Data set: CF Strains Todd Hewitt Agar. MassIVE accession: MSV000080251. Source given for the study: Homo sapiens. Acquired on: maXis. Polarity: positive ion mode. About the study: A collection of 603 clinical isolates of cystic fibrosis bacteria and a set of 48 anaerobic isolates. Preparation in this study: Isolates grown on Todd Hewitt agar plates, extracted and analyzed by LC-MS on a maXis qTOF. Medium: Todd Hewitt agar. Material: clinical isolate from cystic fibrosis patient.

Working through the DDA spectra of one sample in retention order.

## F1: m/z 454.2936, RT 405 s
95.0864;18 [C7H11+],111.0470;9,116.0744;10,119.0850;10 [C9H11+],233.1920;9,283.2831;12,292.9648;10,313.2746;100 [C19H37O3+],313.3095;9 [C20H41O2+],314.2804;9,346.0784;9,373.1559;9,398.3306;19,411.2581;9
Annotation: lysophosphatidylethanolamine; LPE 16:0; C21H44NO7P; [M+H]+.

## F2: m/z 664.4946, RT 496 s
83.0838;12,95.0465;12,176.0633;14,301.9990;14,341.2101;12,436.7487;16,472.1100;13,476.2310;13,521.4564;16 [C33H61O4+],523.4678;100 [C33H63O4+],523.5851;14,524.4707;15,525.4928;14,607.3974;16
Annotation: Fragments are those of a phosphatidylethanolamine. Mass fits PE 30:0, C35H70NO8P, as [M+H]+. Only the total of carbons and double bonds is known.

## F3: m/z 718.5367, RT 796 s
137.1322;17 [C10H17+],159.9730;17,194.9974;30,221.2157;21,253.2489;18,309.3001;22,320.8574;22,326.9020;20,446.8846;19,576.4987;27 [C36H66NO4+],577.5197;100 [C37H69O4+],577.5929;31,578.5223;20,579.5187;19
Annotation: Lipid: PE 34:1 (C39H76NO8P, [M+H]+). Only the total of carbons and double bonds is known.
